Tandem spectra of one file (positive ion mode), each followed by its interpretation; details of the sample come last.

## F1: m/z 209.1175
large, > 15 %	111.0442 [C6H7O2+ (loss of C6H10O)]; 83.0491 [C5H7O+]; 111.0804 [C7H11O+ (loss of C5H6O2)]; 163.1119 [C11H15O+ (loss of CH2O2)]; 55.0181 [C3H3O+]; 67.0543 [C5H7+]; 209.1177 [C12H17O3+ (precursor)]; 93.0700 [C7H9+]; 191.1063 [C12H15O2+ (loss of H2O)]; 81.0700 [C6H9+]; 181.1226 [C11H17O2+ (loss of CO)]; 145.1010 [C11H13+ (loss of CH2O2 + H2O)]; 79.0543 [C6H7+]; 121.1012 [C9H13+ (loss of C3H4O3)]; 135.1164 [C10H15+ (loss of C2H2O3)]; 107.0857 [C8H11+]; 91.0542 [C7H7+]; 149.0961 [C10H13O+ (loss of C2H4O2)]
small, ≤ 15 %	55.0545 [C4H7+]; 153.1276 [C10H17O+ (loss of C2O2)]; 121.0647 [C8H9O+ (loss of C4H8O2)]; 95.0855 [C7H11+]
Interpretation: The ion is C12H17O3+. May be an in-source fragment. Retention time: 4.8 min.

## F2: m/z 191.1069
large, > 15 %	163.1118 [C11H15O+ (loss of CO)]; 191.1068 [C12H15O2+ (precursor)]; 145.1012 [C11H13+ (loss of CH2O2)]; 173.0961 [C12H13O+ (loss of H2O)]; 93.0699 [C7H9+ (loss of C5H6O2)]; 107.0856 [C8H11+ (loss of C4H4O2)]; 131.0855 [C10H11+ (loss of C2H4O2)]; 121.1012 [C9H13+ (loss of C3H2O2)]; 79.0541 [C6H7+]; 135.1167 [C10H15+ (loss of C2O2)]; 67.0544 [C5H7+]; 91.0543 [C7H7+]; 149.0963 [C10H13O+ (loss of C2H2O)]; 81.0699 [C6H9+]
small, ≤ 15 %	119.0857 [C9H11+ (loss of C3H4O2)]; 105.0699 [C8H9+ (loss of C4H6O2)]; 117.0698 [C9H9+ (loss of C3H6O2)]; 155.0857 [C12H11+ (loss of 2 H2O)]; 55.0181 [C3H3O+]; 147.1166 [C11H15+ (loss of CO2)]; 129.0699 [C10H9+ (loss of C2H6O2)]; 121.0648 [C8H9O+ (loss of C4H6O)]
Interpretation: The ion is C12H15O2+. Retention time: 4.8 min.

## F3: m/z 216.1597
large, > 15 %	198.1488 [C11H20NO2+ (loss of H2O)]; 69.0700 [C5H9+]; 135.1170 [C10H15+ (loss of CH7NO3)]; 152.1434 [C10H18N+ (loss of CH2O2 + H2O)]
small, ≤ 15 %	107.0856 [C8H11+]; 153.1277 [C10H17O+ (loss of CH5NO2)]; 93.0699 [C7H9+]; 170.1542 [C10H20NO+ (loss of CH2O2)]; 97.0649 [C6H9O+]; 81.0699 [C6H9+]; 83.0854 [C6H11+]; 95.0856 [C7H11+]; 67.0543 [C5H7+]; 79.0542 [C6H7+]; 55.0545 [C4H7+]; 109.1012 [C8H13+]; 72.0807; 86.0600; 114.0915; 199.1326; 181.1223; 100.0756
Interpretation: Likely formula C11H21NO3 ([M+H]+, ion C11H22NO3+). Retention time: 4.9 min.
Chance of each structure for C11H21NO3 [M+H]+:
- 19% 11-amino-11-oxoundecanoic acid, NC(=O)CCCCCCCCCC(=O)O (in silico)
- 3% 11-amino-2-oxoundecanoic acid, NCCCCCCCCCC(=O)C(=O)O
- 78% other

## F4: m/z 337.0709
large, > 15 %	307.0599 [C18H11O5+ (loss of CH2O)]; 337.0699 [C19H13O6+ (precursor)]; 319.0616; 291.0653 [C18H11O4+ (loss of CH2O2)]; 263.0700 [C17H11O3+ (loss of C2H2O3)]; 279.0647 [C17H11O4+ (loss of C2H2O2)]; 207.0797 [C15H11O+]; 289.0482
small, ≤ 15 %	261.0542 [C17H9O3+ (loss of C2H4O3)]; 131.0488 [C9H7O+]; 290.0583 [C18H10O4+•]; 235.0746 [C16H11O2+]; 97.0647; 147.0439 [C9H7O2+]; 245.0604 [C17H9O2+ (loss of C2H4O4)]; 159.0440 [C10H7O2+]; 79.0544; 273.0545; 221.0598 [C15H9O2+]; 189.0719; 223.0760 [C15H11O2+]; 93.0697
Interpretation: The ion is C19H13O6+. Retention time: 4.9 min.

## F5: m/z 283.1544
large, > 15 %	227.1275 [C12H19O4+ (loss of C3H4O)]; 283.1542 [C15H23O5+ (precursor)]; 163.1119 [C11H15O+]; 93.0698 [C7H9+]; 135.1169 [C10H15+]; 95.0855 [C7H11+]; 145.1014 [C11H13+]; 107.0856 [C8H11+]; 79.0543 [C6H7+]; 81.0700 [C6H9+]; 67.0543 [C5H7+]; 55.0545 [C4H7+]
small, ≤ 15 %	121.1010 [C9H13+]; 119.0856 [C9H11+]; 91.0542 [C7H7+]; 57.0337 [C3H5O+]; 117.0698 [C9H9+]; 69.0700 [C5H9+]; 105.0699 [C8H9+]; 107.0492 [C7H7O+]; 95.0489 [C6H7O+]; 181.1229 [C11H17O2+]
Interpretation: The ion is C15H23O5+. Retention time: 5.0 min.

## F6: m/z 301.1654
large, > 15 %	227.1277 [C12H19O4+ (loss of C3H6O2)]; 163.1119 [C11H15O+]; 283.1546 [C15H23O5+ (loss of H2O)]; 135.1169 [C10H15+]; 95.0854 [C7H11+]; 107.0856 [C8H11+]; 93.0699 [C7H9+]; 81.0699 [C6H9+]; 145.1015 [C11H13+]; 79.0542 [C6H7+]
small, ≤ 15 %	67.0543 [C5H7+]; 121.1013 [C9H13+]; 181.1225 [C11H17O2+]; 55.0545 [C4H7+]; 119.0856 [C9H11+]; 121.0647 [C8H9O+]; 83.0856 [C6H11+]; 69.0700 [C5H9+]; 107.0491 [C7H7O+]; 91.0545 [C7H7+]; 105.0699 [C8H9+]; 55.0182 [C3H3O+]
Interpretation: Likely formula C15H24O6 ([M+H]+, ion C15H25O6+). Retention time: 5.0 min.

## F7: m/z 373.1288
large, > 15 %	151.0390 [C8H7O3+]; 178.0625 [C10H10O3+•]; 107.0492 [C7H7O+]; 196.0733 [C10H12O4+•]; 79.0541 [C6H7+]; 147.0444 [C9H7O2+]; 177.0545 [C10H9O3+]
small, ≤ 15 %	81.0698 [C6H9+]; 93.0699 [C7H9+]; 95.0490 [C6H7O+]; 195.0654 [C10H11O4+]; 103.0542 [C8H7+]; 161.0598 [C10H9O2+]; 123.0437 [C7H7O2+]; 125.0596 [C7H9O2+]; 135.0442 [C8H7O2+]; 203.0703 [C12H11O3+]; 91.0541 [C7H7+]; 118.0412; 105.0700 [C8H9+]; 137.0599 [C8H9O2+]; 119.0857 [C9H11+]
Interpretation: Best ion formula, uncertain: C20H21O7+. Retention time: 5.0 min.

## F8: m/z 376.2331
large, > 15 %	99.0442 [C5H7O2+]; 97.0649 [C6H9O+]; 157.0860 [C8H13O3+]; 323.1842 [C18H27O5+ (loss of 2 H2O + NH3)]; 123.0805 [C8H11O+]; 305.1751 [C18H25O4+ (loss of H9NO3)]; 95.0855 [C7H11+]; 341.1960 [C18H29O6+ (loss of H2O + NH3)]; 109.0649 [C7H9O+]; 287.1633 [C18H23O3+ (loss of H11NO4)]; 115.0754 [C6H11O2+]; 67.0542 [C5H7+]; 93.0700 [C7H9+]; 55.0545 [C4H7+]; 95.0493 [C6H7O+]; 79.0542 [C6H7+]; 121.1010 [C9H13+]; 81.0698 [C6H9+]; 107.0855 [C8H11+]; 101.0597 [C5H9O2+]; 69.0699 [C5H9+]; 113.0594 [C6H9O2+]
Interpretation: Likely formula C18H30O7 ([M+NH4]+, ion C18H34NO7+). Retention time: 5.1 min.

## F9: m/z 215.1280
large, > 15 %	97.0649 [C6H9O+]; 99.0440 [C5H7O2+]; 123.0807 [C8H11O+ (loss of C3H8O3)]; 95.0854 [C7H11+]
small, ≤ 15 %	67.0544 [C5H7+]; 57.0338 [C3H5O+]; 79.0541 [C6H7+]; 55.0545 [C4H7+]; 109.1012 [C8H13+]; 69.0699 [C5H9+]; 101.0599 [C5H9O2+]; 59.0493 [C3H7O+]; 137.0961 [C9H13O+ (loss of C2H6O3)]; 105.9366; 105.0698 [C8H9+]; 81.0698 [C6H9+]; 73.0647 [C4H9O+]; 179.1060 [C11H15O2+ (loss of 2 H2O)]; 112.0679; 65.0204; 87.9958; 90.9648
Interpretation: Likely formula C11H18O4 ([M+H]+, ion C11H19O4+). Retention time: 5.1 min.

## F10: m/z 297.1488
large, > 15 %	133.0649 [C9H9O+]; 107.0491 [C7H7O+]; 105.0699 [C8H9+]; 121.0286 [C7H5O2+]
small, ≤ 15 %	191.1073 [C12H15O2+]; 279.1376 [C19H19O2+ (loss of H2O)]; 159.0807 [C11H11O+]; 177.0907 [C11H13O2+]; 185.0955 [C13H13O+]; 297.1480 [C19H21O3+ (precursor)]; 123.0446 [C7H7O2+]; 123.0805; 79.0543; 119.0854; 131.0855
Interpretation: The ion is C19H21O3+. Retention time: 5.1 min.

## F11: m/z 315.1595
large, > 15 %	107.0492 [C7H7O+]; 121.0285 [C7H5O2+]; 133.0647 [C9H9O+]
small, ≤ 15 %	159.0806 [C11H11O+]; 297.1481 [C19H21O3+ (loss of H2O)]; 123.0442 [C7H7O2+]; 279.1375 [C19H19O2+ (loss of 2 H2O)]; 105.0698 [C8H9+]; 203.1279; 81.0700 [C6H9+]; 139.1119 [C9H15O+]; 297.2191; 121.1013 [C9H13+]; 185.0966 [C13H13O+]; 69.0699 [C5H9+]; 191.1063 [C12H15O2+]; 93.0700 [C7H9+]; 161.0961; 95.0854; 107.0856; 203.1094; 131.0853
Interpretation: The ion is C19H23O4+. Retention time: 5.2 min.

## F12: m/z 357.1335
large, > 15 %	137.0598 [C8H9O2+]; 307.0974 [C19H15O4+ (loss of CH6O2)]; 321.1118 [C20H17O4+ (loss of 2 H2O)]; 289.0858 [C19H13O3+ (loss of CH8O3)]; 339.1223 [C20H19O5+ (loss of H2O)]; 261.0897; 55.0181 [C3H3O+]; 161.0595 [C10H9O2+]; 327.1228 [C19H19O5+ (loss of CH2O)]; 165.0544 [C9H9O3+]; 247.0754 [C17H11O2+]; 277.0859 [C18H13O3+ (loss of C2H8O3)]; 219.0804 [C16H11O+]; 246.0676 [C17H10O2+•]; 84.0807; 309.1116 [C19H17O4+ (loss of CH4O2)]; 263.0703 [C17H11O3+ (loss of C3H10O3)]; 218.0726 [C16H10O+•]; 357.1316 [C20H21O6+ (precursor)]; 81.0699 [C6H9+]; 93.0699 [C7H9+]; 122.0363 [C7H6O2+•]
Interpretation: Precursor ion composition C20H21O6+; no structure assigned. Retention time: 5.2 min.

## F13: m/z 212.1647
large, > 15 %	212.1644 [C12H22NO2+ (precursor)]; 166.1592 [C11H20N+ (loss of CH2O2)]; 149.1325 [C11H17+ (loss of CH5NO2)]; 83.0855 [C6H11+]; 69.0699 [C5H9+]; 81.0699 [C6H9+]; 93.0699 [C7H9+]; 55.0545 [C4H7+]; 107.0857 [C8H11+]; 67.0543 [C5H7+]
small, ≤ 15 %	57.0702 [C4H9+]; 95.0859 [C7H11+]; 167.1431 [C11H19O+ (loss of CH3NO)]; 184.1698 [C11H22NO+ (loss of CO)]; 97.0650 [C6H9O+]; 79.0542 [C6H7+]; 121.1015 [C9H13+ (loss of C3H9NO2)]; 111.0804 [C7H11O+]; 159.1170 [C12H15+ (loss of 2 H2O + NH3)]; 86.0599 [C4H8NO+]; 114.0914 [C6H12NO+ (loss of C6H10O)]; 109.1013 [C8H13+]
Interpretation: The ion is C12H22NO2+. Retention time: 5.2 min.

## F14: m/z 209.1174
large, > 15 %	95.0855 [C7H11+]; 135.1168 [C10H15+ (loss of C2H2O3)]; 163.1117 [C11H15O+ (loss of CH2O2)]; 93.0699 [C7H9+]; 79.0542 [C6H7+]; 107.0855 [C8H11+]; 81.0698 [C6H9+]; 145.1013 [C11H13+ (loss of CH2O2 + H2O)]; 67.0543 [C5H7+]; 149.0600 [C9H9O2+ (loss of C3H8O)]; 91.0541 [C7H7+]; 121.0652 [C8H9O+ (loss of C4H8O2)]; 55.0545 [C4H7+]; 106.0413 [C7H6O+•]; 121.1009 [C9H13+ (loss of C3H4O3)]; 95.0492 [C6H7O+]; 69.0699 [C5H9+]; 105.0697 [C8H9+]; 117.0697 [C9H9+ (loss of C3H8O3)]; 55.0181 [C3H3O+]; 107.0492 [C7H7O+]; 83.0854 [C6H11+]
Interpretation: The ion is C12H17O3+. Retention time: 5.2 min.

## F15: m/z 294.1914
large, > 15 %	259.1539 [C13H23O5+ (loss of H2O + NH3)]; 125.0962 [C8H13O+]; 97.1012 [C7H13+]; 203.1277 [C10H19O4+ (loss of C3H9NO2)]; 55.0545 [C4H7+]; 83.0855 [C6H11+]; 107.0855 [C8H11+]; 227.1277 [C12H19O4+ (loss of CH9NO2)]
small, ≤ 15 %	189.1121 [C9H17O4+]; 135.0804 [C9H11O+]; 79.0542 [C6H7+]; 67.0543 [C5H7+]; 153.0911 [C9H13O2+]; 81.0699 [C6H9+]; 93.0700 [C7H9+]; 245.1383 [C12H21O5+ (loss of CH7NO)]; 69.0336 [C4H5O+]; 171.1015; 69.0698 [C5H9+]; 57.0338 [C3H5O+]; 55.0181 [C3H3O+]; 157.1221 [C9H17O2+]
Interpretation: Likely formula C13H24O6 ([M+NH4]+, ion C13H28NO6+). Retention time: 5.2 min.
Chance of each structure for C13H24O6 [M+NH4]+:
- 9% 9-O-(2,3-dihydroxypropyl) 1-O-methyl nonanedioate, COC(=O)CCCCCCCC(=O)OCC(O)CO (in silico)
- 3% COC(=O)CCCCCCCC(=O)OC(CO)CO (in silico)
- 88% other

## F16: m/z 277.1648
large, > 15 %	97.1012 [C7H13+]; 125.0962 [C8H13O+]; 203.1277; 259.1539 [C13H23O5+ (loss of H2O)]; 55.0545 [C4H7+]; 83.0855 [C6H11+]; 107.0855 [C8H11+]; 227.1276; 189.1122 [C9H17O4+ (loss of C4H8O2)]; 79.0542 [C6H7+]; 135.0804 [C9H11O+]; 153.0911; 67.0543 [C5H7+]; 81.0699 [C6H9+]
small, ≤ 15 %	93.0699 [C7H9+]; 69.0699 [C5H9+]; 245.1379; 69.0336 [C4H5O+]; 57.0337 [C3H5O+]; 171.1024 [C9H15O3+]; 55.0181 [C3H3O+]; 157.1225 [C9H17O2+]
Interpretation: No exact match. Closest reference: Azelaic acid, O=C(O)CCCCCCCC(=O)O ([M+H]+ 189.1121), shifted by +88.0524 (+C4H8O2). That gives C13H24O6 ([M+H]+). Treat the relationship as a lead only. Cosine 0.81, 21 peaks. Retention time: 5.2 min.

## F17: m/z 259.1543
large, > 15 %	97.1012 [C7H13+]; 125.0962 [C8H13O+]; 259.1538 [C13H23O5+ (precursor)]; 55.0545 [C4H7+]; 203.1278 [C10H19O4+ (loss of C3H4O)]; 189.1122 [C9H17O4+ (loss of C4H6O)]; 83.0855 [C6H11+]; 107.0856 [C8H11+]; 57.0337 [C3H5O+]; 67.0543 [C5H7+]; 79.0542 [C6H7+]; 81.0699 [C6H9+]; 135.0806 [C9H11O+]; 153.0911 [C9H13O2+]
small, ≤ 15 %	171.1014 [C9H15O3+ (loss of C4H8O2)]; 69.0336 [C4H5O+]; 69.0699 [C5H9+]; 93.0699 [C7H9+]; 113.0596 [C6H9O2+]; 111.0804 [C7H11O+]; 157.1223 [C9H17O2+]; 55.0181 [C3H3O+]
Interpretation: The ion is C13H23O5+. Class: Fatty Acyls. May be an in-source fragment. Retention time: 5.3 min.

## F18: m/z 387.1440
large, > 15 %	137.0598 [C8H9O2+]; 191.0706 [C11H11O3+]; 167.0703 [C9H11O3+]; 387.1419 [C21H23O7+ (precursor)]; 151.0389 [C8H7O3+]; 131.0495 [C9H7O+]; 181.0497 [C9H9O4+]; 163.0758 [C10H11O2+]; 337.1062 [C20H17O5+ (loss of CH6O2)]; 103.0543 [C8H7+]
small, ≤ 15 %	79.0541 [C6H7+]; 107.0491 [C7H7O+]; 91.0540 [C7H7+]; 67.0543 [C5H7+]; 357.1324 [C20H21O6+ (loss of CH2O)]; 351.1218 [C21H19O5+ (loss of 2 H2O)]; 95.0856 [C7H11+]; 151.0500; 81.0699 [C6H9+]; 55.0546 [C4H7+]; 107.0855 [C8H11+]; 105.0699 [C8H9+]
Interpretation: The ion is C21H23O7+. Retention time: 5.3 min.

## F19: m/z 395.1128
large, > 15 %	107.0492 [C7H7O+]; 165.0182 [C8H5O4+]; 271.1196; 272.1278; 259.0595 [C14H11O5+]
small, ≤ 15 %	255.0657 [C15H11O4+]; 226.1223; 93.0698 [C7H9+]; 79.0543 [C6H7+]; 395.1125 [C22H19O7+ (precursor)]; 212.1075; 81.0698 [C6H9+]; 91.0543 [C7H7+]; 67.0544 [C5H7+]; 183.0284 [C8H7O5+]; 105.0699 [C8H9+]; 349.1081 [C21H17O5+ (loss of CH2O2)]; 377.1022 [C22H17O6+ (loss of H2O)]; 243.0651 [C14H11O4+]; 120.0808; 95.0491 [C6H7O+]; 95.0855 [C7H11+]
Interpretation: Likely formula C22H18O7 ([M+H]+, ion C22H19O7+). Retention time: 5.3 min.
Chance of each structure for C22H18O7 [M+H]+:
- 28% O=C1c2c(O)cc(O)c(Cc3cccc(O)c3)c2OC(c2ccc(O)cc2)C1O
- 72% other

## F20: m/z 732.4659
large, > 15 %	86.0965 [C5H12N+]; 200.1395 [C9H18N3O2+]; 341.2181; 228.1345 [C10H18N3O3+]; 120.0808 [C8H10N+]
small, ≤ 15 %	183.1131 [C9H15N2O2+]; 141.1022 [C7H13N2O+]; 454.3023 [C22H40N5O5+]; 155.1176 [C8H15N2O+]; 313.2217; 87.0552 [C3H7N2O+]; 261.1584; 138.0917; 199.1803; 279.1691; 282.1797; 98.0236
Interpretation: Likely formula C37H61N7O8 ([M+H]+, ion C37H62N7O8+). Retention time: 5.4 min.

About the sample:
Sample origin: Mus musculus
Acquired on: Q Exactive
Title: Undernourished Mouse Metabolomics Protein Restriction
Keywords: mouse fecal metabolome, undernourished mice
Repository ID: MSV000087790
